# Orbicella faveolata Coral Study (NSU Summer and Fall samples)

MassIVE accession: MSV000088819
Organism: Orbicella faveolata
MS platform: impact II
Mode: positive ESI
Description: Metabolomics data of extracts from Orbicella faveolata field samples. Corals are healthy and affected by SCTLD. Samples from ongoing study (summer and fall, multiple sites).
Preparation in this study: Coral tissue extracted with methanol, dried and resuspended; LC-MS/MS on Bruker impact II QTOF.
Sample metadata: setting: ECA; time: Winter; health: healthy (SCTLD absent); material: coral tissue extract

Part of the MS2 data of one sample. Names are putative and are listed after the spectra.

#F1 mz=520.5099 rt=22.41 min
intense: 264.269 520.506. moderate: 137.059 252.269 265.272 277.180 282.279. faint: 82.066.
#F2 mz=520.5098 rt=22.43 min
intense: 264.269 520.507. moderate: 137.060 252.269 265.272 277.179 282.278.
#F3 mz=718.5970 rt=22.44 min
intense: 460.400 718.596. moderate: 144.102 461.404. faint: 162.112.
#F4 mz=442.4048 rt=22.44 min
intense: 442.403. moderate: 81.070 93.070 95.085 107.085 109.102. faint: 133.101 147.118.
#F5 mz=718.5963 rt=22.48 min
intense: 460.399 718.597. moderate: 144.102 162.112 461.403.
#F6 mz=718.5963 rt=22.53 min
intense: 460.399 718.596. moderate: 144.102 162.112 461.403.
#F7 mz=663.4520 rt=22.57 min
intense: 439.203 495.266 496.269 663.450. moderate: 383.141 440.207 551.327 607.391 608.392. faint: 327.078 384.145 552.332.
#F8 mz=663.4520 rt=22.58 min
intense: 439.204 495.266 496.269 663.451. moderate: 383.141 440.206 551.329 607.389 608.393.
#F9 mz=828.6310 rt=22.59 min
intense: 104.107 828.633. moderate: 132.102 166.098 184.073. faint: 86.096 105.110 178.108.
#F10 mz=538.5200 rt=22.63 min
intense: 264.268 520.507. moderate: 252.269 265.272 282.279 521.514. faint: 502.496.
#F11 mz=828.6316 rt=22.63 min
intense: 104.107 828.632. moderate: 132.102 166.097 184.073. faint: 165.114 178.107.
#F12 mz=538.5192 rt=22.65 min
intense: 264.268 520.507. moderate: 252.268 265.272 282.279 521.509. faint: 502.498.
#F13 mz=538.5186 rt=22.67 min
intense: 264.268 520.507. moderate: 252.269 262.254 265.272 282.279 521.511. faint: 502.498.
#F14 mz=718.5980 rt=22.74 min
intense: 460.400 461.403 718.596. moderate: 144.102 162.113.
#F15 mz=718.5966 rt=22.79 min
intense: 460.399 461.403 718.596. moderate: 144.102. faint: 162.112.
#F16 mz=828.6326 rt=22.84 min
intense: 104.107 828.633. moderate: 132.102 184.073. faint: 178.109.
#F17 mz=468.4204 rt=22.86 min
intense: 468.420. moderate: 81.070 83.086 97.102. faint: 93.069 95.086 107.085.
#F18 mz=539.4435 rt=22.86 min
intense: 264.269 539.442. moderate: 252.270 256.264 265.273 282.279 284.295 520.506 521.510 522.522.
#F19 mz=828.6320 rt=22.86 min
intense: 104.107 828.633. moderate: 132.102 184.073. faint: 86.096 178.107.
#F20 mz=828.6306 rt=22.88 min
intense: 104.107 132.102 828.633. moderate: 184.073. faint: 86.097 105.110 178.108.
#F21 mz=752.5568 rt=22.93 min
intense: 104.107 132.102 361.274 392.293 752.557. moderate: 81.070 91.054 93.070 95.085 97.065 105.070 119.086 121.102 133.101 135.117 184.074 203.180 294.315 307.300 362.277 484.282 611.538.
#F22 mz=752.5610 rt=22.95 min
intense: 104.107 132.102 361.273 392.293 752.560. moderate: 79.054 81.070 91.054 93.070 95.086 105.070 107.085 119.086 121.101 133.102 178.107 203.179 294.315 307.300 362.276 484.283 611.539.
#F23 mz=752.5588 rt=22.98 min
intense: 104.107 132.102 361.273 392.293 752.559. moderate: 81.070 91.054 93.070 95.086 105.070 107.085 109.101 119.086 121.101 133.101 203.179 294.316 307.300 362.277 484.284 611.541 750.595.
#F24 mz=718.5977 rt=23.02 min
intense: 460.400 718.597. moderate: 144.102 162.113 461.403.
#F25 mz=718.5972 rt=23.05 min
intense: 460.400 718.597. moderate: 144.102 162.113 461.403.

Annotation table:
F1 (520.5099): The ion is C34H66NO2+. Likely class: Sphingolipids.
Peak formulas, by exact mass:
- 82.066: C5H8N+
- 137.059: C8H9O2+
- 252.269: C17H34N+
- 264.269: C18H34N+
- 282.279: C18H36NO+
- 520.506: C34H66NO2+ (precursor)
F2 (520.5098): The ion is C34H66NO2+. Likely class: Sphingolipids.
Peak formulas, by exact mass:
- 137.060: C8H9O2+
- 252.269: C17H34N+
- 264.269: C18H34N+
- 282.278: C18H36NO+
- 520.507: C34H66NO2+ (precursor)
F3 (718.5970): No annotation.
F4 (442.4048): Tentative composition C30H52NO+.
Peak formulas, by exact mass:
- 81.070: C6H9+
- 93.070: C7H9+
- 95.085: C7H11+
- 107.085: C8H11+
- 109.102: C8H13+
- 133.101: C10H13+
- 442.403: C30H52NO+ (precursor)
F5 (718.5963): No confident match or formula.
F6 (718.5963): Not annotated.
F7 (663.4520): Neutral formula C42H63O4P ([M+H]+); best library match Tris(2,4-di-tert-butylphenyl)phosphate, SMILES c1c(C(C)(C)C)ccc(OP(=O)(Oc2ccc(C(C)(C)C)cc2C(C)(C)C)Oc2ccc(C(C)(C)C)cc2C(C)(C)C)c1C(C)(C)C.
Peak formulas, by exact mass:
- 327.078: C18H16O4P+
- 383.141: C22H24O4P+
- 439.203: C26H32O4P+
- 495.266: C30H40O4P+
- 551.327: C34H48O4P+
- 607.391: C38H56O4P+
- 663.450: C42H64O4P+ (precursor)
F8 (663.4520): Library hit: Tris(2,4-di-tert-butylphenyl)phosphate; C42H63O4P; [M+H]+; c1(C(C)(C)C)cc(C(C)(C)C)ccc1OP(=O)(Oc1ccc(C(C)(C)C)cc1C(C)(C)C)Oc1ccc(C(C)(C)C)cc1C(C)(C)C. Stereochemistry is not determined. Class: Organic acids and derivatives / Organic phosphoric acids and derivatives.
Peak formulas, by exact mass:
- 383.141: C22H24O4P+
- 439.204: C26H32O4P+
- 495.266: C30H40O4P+
- 551.329: C34H48O4P+
- 607.389: C38H56O4P+
- 663.451: C42H64O4P+ (precursor)
F9 (828.6310): Tentative composition C50H86NO8+.
Peak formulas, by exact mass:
- 86.096: C5H12N+
- 104.107: C5H14NO+
- 132.102: C6H14NO2+
- 166.098: C10H14O2+•
- 828.633: C50H86NO8+ (precursor)
F10 (538.5200): Level 3: Cer 18:1;O2/16:0 | C34H67NO3 | [M+H]+.
Peak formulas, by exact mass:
- 252.269: C17H34N+
- 264.268: C18H34N+
- 282.279: C18H36NO+
- 502.496: C34H64NO+
- 520.507: C34H66NO2+
F11 (828.6316): Tentative composition C50H86NO8+.
Peak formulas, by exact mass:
- 104.107: C5H14NO+
- 132.102: C6H14NO2+
- 178.107: C7H16NO4+
- 828.632: C50H86NO8+ (precursor)
F12 (538.5192): [M+H]+ of Cer 18:1;O2/16:0, C34H67NO3 (rule-based lipid annotation). Double-bond positions are not determined.
Peak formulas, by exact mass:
- 252.268: C17H34N+
- 264.268: C18H34N+
- 282.279: C18H36NO+
- 502.498: C34H64NO+
- 520.507: C34H66NO2+
F13 (538.5186): ceramide; Cer 18:1;O2/16:0; C34H67NO3; [M+H]+.
Peak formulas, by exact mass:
- 252.269: C17H34N+
- 262.254: C18H32N+
- 264.268: C18H34N+
- 282.279: C18H36NO+
- 502.498: C34H64NO+
- 520.507: C34H66NO2+
F14 (718.5980): No confident match or formula.
F15 (718.5966): Not annotated.
F16 (828.6326): Tentative composition C50H86NO8+.
Peak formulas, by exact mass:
- 104.107: C5H14NO+
- 132.102: C6H14NO2+
- 828.633: C50H86NO8+ (precursor)
F17 (468.4204): C32H54NO+ fits the precursor and fragments; [M+H]+ of C32H53NO. Structure not assigned.
Peak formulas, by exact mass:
- 81.070: C6H9+
- 83.086: C6H11+
- 93.069: C7H9+
- 95.086: C7H11+
- 97.102: C7H13+
- 107.085: C8H11+
- 468.420: C32H54NO+ (precursor)
F18 (539.4435): No confident match or formula.
F19 (828.6320): Tentative composition C50H86NO8+.
Peak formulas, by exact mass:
- 86.096: C5H12N+
- 104.107: C5H14NO+
- 132.102: C6H14NO2+
- 178.107: C7H16NO4+
- 828.633: C50H86NO8+ (precursor)
F20 (828.6306): Tentative composition C50H86NO8+.
Peak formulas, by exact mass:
- 86.097: C5H12N+
- 104.107: C5H14NO+
- 132.102: C6H14NO2+
- 178.108: C7H16NO4+
- 828.633: C50H86NO8+ (precursor)
F21 (752.5568): The ion is C43H79NO7P+. Likely class: Glycerophospholipids.
Peak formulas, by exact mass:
- 81.070: C6H9+
- 91.054: C7H7+
- 93.070: C7H9+
- 95.085: C7H11+
- 97.065: C6H9O+
- 104.107: C5H14NO+
- 105.070: C8H9+
- 119.086: C9H11+
- 132.102: C6H14NO2+
- 133.101: C10H13+
- 135.117: C10H15+
- 203.180: C15H23+
- 294.315: C20H40N+
- 307.300: C21H39O+
- 361.274: C23H37O3+
- 484.282: C25H43NO6P+
- 611.538: C41H71O3+
- 752.557: C43H79NO7P+ (precursor)
F22 (752.5610): The ion is C43H79NO7P+. Likely class: Glycerophospholipids.
Peak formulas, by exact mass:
- 79.054: C6H7+
- 81.070: C6H9+
- 91.054: C7H7+
- 93.070: C7H9+
- 95.086: C7H11+
- 104.107: C5H14NO+
- 105.070: C8H9+
- 107.085: C8H11+
- 119.086: C9H11+
- 121.101: C9H13+
- 132.102: C6H14NO2+
- 178.107: C7H16NO4+
- 203.179: C15H23+
- 294.315: C20H40N+
- 307.300: C21H39O+
- 361.273: C23H37O3+
- 484.283: C25H43NO6P+
- 611.539: C41H71O3+
- 752.560: C43H79NO7P+ (precursor)
F23 (752.5588): The ion is C43H79NO7P+. Likely class: Glycerophospholipids.
Peak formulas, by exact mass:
- 81.070: C6H9+
- 91.054: C7H7+
- 93.070: C7H9+
- 95.086: C7H11+
- 104.107: C5H14NO+
- 105.070: C8H9+
- 107.085: C8H11+
- 109.101: C8H13+
- 119.086: C9H11+
- 121.101: C9H13+
- 132.102: C6H14NO2+
- 133.101: C10H13+
- 203.179: C15H23+
- 294.316: C20H40N+
- 307.300: C21H39O+
- 361.273: C23H37O3+
- 484.284: C25H43NO6P+
- 611.541: C41H71O3+
- 752.559: C43H79NO7P+ (precursor)
F24 (718.5977): No annotation.
F25 (718.5972): Not annotated.
